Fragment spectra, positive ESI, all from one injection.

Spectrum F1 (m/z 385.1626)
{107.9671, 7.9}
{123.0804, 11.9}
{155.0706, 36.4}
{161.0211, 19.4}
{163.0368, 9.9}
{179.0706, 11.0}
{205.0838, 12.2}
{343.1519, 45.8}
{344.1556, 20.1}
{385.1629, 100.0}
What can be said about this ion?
The ion is C20H26NaO6+. tR 5.0 min.
Peak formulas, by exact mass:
- 385.1629 precursor
- 343.1519 C18H24NaO5+ (loss of C2H2O)
- 205.0838 C10H14NaO3+ (loss of C10H12O3)
- 179.0706 C10H11O3+
- 163.0368 C7H8NaO3+
- 161.0211 C7H6NaO3+
- 155.0706 C8H11O3+

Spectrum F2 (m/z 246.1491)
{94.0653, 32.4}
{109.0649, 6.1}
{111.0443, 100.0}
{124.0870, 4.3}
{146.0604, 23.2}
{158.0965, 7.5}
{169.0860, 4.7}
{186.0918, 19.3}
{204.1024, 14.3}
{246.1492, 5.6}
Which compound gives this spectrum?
The ion is C15H20NO2+. tR 5.1 min.
Peak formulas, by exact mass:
- 246.1492 precursor
- 204.1024 C12H14NO2+ (loss of C3H6)
- 186.0918 C12H12NO+ (loss of C3H8O)
- 158.0965 C11H12N+ (loss of C4H8O2)
- 146.0604 C9H8NO+ (loss of C6H12O)
- 111.0443 C6H7O2+ (loss of C9H13N)
- 109.0649 C7H9O+ (loss of C8H11NO)
- 94.0653 C6H8N+ (loss of C9H12O2)

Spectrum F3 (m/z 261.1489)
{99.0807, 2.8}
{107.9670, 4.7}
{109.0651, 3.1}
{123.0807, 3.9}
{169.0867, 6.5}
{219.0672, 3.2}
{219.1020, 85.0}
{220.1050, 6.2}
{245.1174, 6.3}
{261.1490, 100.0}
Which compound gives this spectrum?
The ion is C16H21O3+. tR 5.2 min.
Peak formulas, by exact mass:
- 261.1490 precursor
- 245.1174 C15H17O3+ (loss of CH4)
- 219.1020 C13H15O3+ (loss of C3H6)
- 169.0867 C9H13O3+ (loss of C7H8)

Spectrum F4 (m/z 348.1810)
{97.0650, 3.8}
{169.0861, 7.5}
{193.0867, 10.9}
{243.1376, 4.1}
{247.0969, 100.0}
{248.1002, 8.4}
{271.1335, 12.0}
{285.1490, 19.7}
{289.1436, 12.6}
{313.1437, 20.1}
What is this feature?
Ion C19H26NO5+, likely [M+NH4]+ of C19H22O5; structure open. tR 5.2 min.
Peak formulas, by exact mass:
- 313.1437 C19H21O4+ (loss of H2O + NH3)
- 289.1436 C17H21O4+ (loss of C2H5NO)
- 285.1490 C18H21O3+ (loss of CH5NO2)
- 271.1335 C17H19O3+ (loss of C2H7NO2)
- 247.0969 C14H15O4+ (loss of C5H11NO)
- 243.1376 C16H19O2+ (loss of C3H7NO3)
- 193.0867 C11H13O3+ (loss of C8H13NO2)
- 169.0861 C9H13O3+ (loss of C10H13NO2)

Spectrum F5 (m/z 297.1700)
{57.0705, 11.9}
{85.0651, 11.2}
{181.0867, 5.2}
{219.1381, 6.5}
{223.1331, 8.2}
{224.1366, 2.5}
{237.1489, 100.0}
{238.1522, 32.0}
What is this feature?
Ion C16H25O5+, likely [M+H]+ of C16H24O5; structure open. tR 5.2 min.
Peak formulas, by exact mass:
- 237.1489 C14H21O3+ (loss of C2H4O2)
- 223.1331 C13H19O3+ (loss of C3H6O2)
- 219.1381 C14H19O2+ (loss of C2H6O3)
- 181.0867 C10H13O3+ (loss of C6H12O2)
- 85.0651 C5H9O+
- 57.0705 C4H9+

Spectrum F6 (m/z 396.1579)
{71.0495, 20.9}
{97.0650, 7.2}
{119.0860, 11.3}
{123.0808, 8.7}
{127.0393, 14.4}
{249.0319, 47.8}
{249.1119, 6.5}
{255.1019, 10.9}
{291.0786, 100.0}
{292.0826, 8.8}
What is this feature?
Ion C20H27ClNO5+, likely [M+NH4]+ of C20H23ClO5; structure open. tR 5.2 min.
Peak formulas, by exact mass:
- 291.0786 C16H16ClO3+ (loss of C4H11NO2)
- 255.1019 C13H18ClNO2+•
- 249.1119 C14H17O4+ (loss of C6H10ClNO)
- 249.0319 C13H10ClO3+ (loss of C7H17NO2)
- 127.0393 C6H7O3+
- 119.0860 C9H11+
- 97.0650 C6H9O+
- 71.0495 C4H7O+

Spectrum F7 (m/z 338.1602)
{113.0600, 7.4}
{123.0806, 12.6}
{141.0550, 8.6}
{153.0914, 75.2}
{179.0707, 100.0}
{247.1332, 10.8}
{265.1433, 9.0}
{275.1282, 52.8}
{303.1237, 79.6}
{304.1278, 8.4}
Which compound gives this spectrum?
Ion C17H24NO6+, likely [M+NH4]+ of C17H20O6; structure open. tR 5.3 min.
Peak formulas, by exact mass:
- 303.1237 C17H19O5+ (loss of H2O + NH3)
- 275.1282 C16H19O4+ (loss of CH5NO2)
- 265.1433 C15H21O4+ (loss of C2H3NO2)
- 247.1332 C15H19O3+ (loss of C2H5NO3)
- 179.0707 C10H11O3+ (loss of C7H13NO3)
- 153.0914 C9H13O2+ (loss of C8H11NO4)
- 141.0550 C7H9O3+ (loss of C10H15NO3)
- 113.0600 C6H9O2+

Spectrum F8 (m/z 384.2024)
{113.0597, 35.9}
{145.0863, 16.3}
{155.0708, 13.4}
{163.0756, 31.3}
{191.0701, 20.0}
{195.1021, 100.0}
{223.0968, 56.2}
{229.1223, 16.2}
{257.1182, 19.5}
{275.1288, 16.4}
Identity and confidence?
Ion C19H30NO7+, likely [M+NH4]+ of C19H26O7; structure open. tR 5.3 min.
Peak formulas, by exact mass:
- 275.1288 C16H19O4+ (loss of C3H11NO3)
- 257.1182 C16H17O3+ (loss of C3H13NO4)
- 223.0968 C12H15O4+ (loss of C7H15NO3)
- 195.1021 C11H15O3+ (loss of C8H15NO4)
- 191.0701 C11H11O3+ (loss of C8H19NO4)
- 163.0756 C10H11O2+
- 155.0708 C8H11O3+
- 145.0863 C7H13O3+
- 113.0597 C6H9O2+

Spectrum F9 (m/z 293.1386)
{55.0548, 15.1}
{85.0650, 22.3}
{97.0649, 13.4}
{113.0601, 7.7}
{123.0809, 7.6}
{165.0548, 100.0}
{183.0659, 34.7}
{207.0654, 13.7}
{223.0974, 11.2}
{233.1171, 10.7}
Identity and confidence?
The ion is C16H21O5+. tR 5.4 min.
Peak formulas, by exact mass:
- 233.1171 C14H17O3+ (loss of C2H4O2)
- 223.0974 C12H15O4+ (loss of C4H6O)
- 207.0654 C11H11O4+ (loss of C5H10O)
- 183.0659 C9H11O4+ (loss of C7H10O)
- 165.0548 C9H9O3+ (loss of C7H12O2)
- 113.0601 C6H9O2+ (loss of C10H12O3)
- 97.0649 C6H9O+ (loss of C10H12O4)
- 85.0650 C5H9O+
- 55.0548 C4H7+

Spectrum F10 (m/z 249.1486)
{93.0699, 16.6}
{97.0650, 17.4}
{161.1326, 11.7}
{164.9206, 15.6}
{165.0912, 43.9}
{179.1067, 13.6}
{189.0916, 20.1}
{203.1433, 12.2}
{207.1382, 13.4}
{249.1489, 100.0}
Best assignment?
The ion is C15H21O3+. tR 5.4 min.
Peak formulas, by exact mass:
- 249.1489 precursor
- 207.1382 C13H19O2+ (loss of C2H2O)
- 203.1433 C14H19O+ (loss of CH2O2)
- 189.0916 C12H13O2+ (loss of C3H8O)
- 179.1067 C11H15O2+ (loss of C4H6O)
- 165.0912 C10H13O2+ (loss of C5H8O)
- 161.1326 C12H17+ (loss of C3H4O3)
- 97.0650 C6H9O+ (loss of C9H12O2)
- 93.0699 C7H9+ (loss of C8H12O3)

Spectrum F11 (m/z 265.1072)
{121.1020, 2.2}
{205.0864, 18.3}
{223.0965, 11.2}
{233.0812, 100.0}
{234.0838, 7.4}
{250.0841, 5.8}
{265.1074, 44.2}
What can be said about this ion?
The ion is C14H17O5+. tR 5.5 min.
Peak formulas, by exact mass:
- 265.1074 precursor
- 233.0812 C13H13O4+ (loss of CH4O)
- 223.0965 C12H15O4+ (loss of C2H2O)
- 205.0864 C12H13O3+ (loss of C2H4O2)

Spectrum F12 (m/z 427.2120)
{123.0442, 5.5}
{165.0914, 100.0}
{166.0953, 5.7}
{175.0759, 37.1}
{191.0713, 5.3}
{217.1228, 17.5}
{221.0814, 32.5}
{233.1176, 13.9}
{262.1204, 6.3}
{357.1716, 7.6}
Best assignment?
Formula only (level 4): ion C25H31O6+; adduct uncertain. tR 5.6 min.
Peak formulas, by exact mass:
- 357.1716 C21H25O5+ (loss of C4H6O)
- 233.1176 C14H17O3+ (loss of C11H14O3)
- 221.0814 C12H13O4+
- 217.1228 C14H17O2+
- 191.0713 C11H11O3+
- 175.0759 C11H11O2+
- 165.0914 C10H13O2+
- 123.0442 C7H7O2+

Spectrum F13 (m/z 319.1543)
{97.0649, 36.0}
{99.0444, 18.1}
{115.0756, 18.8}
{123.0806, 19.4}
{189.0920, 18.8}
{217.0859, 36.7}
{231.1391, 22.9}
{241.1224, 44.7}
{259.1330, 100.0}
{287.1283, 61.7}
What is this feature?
The ion is C18H23O5+. tR 5.7 min.
Peak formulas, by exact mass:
- 287.1283 C17H19O4+ (loss of CH4O)
- 259.1330 C16H19O3+ (loss of C2H4O2)
- 241.1224 C16H17O2+ (loss of C2H6O3)
- 231.1391 C15H19O2+ (loss of C3H4O3)
- 217.0859 C13H13O3+ (loss of C5H10O2)
- 189.0920 C12H13O2+ (loss of C6H10O3)
- 115.0756 C6H11O2+
- 99.0444 C5H7O2+
- 97.0649 C6H9O+

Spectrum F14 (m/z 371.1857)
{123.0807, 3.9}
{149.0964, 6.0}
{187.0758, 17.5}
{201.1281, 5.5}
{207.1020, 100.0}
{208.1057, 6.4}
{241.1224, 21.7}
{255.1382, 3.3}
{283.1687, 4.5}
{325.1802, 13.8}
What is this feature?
The ion is C22H27O5+. tR 5.7 min.
Peak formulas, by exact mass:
- 325.1802 C21H25O3+ (loss of CH2O2)
- 241.1224 C16H17O2+ (loss of C6H10O3)
- 207.1020 C12H15O3+ (loss of C10H12O2)
- 201.1281 C14H17O+ (loss of C8H10O4)
- 187.0758 C12H11O2+ (loss of C10H16O3)
- 149.0964 C10H13O+

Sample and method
Source: Homo sapiens
MS platform: Q Exactive
Treatment: peroxymonosulfate bleaching
Material: tooth crown (enamel and dentin)
Method: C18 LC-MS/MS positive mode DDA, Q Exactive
Title: phase 3 300 human teeth samples
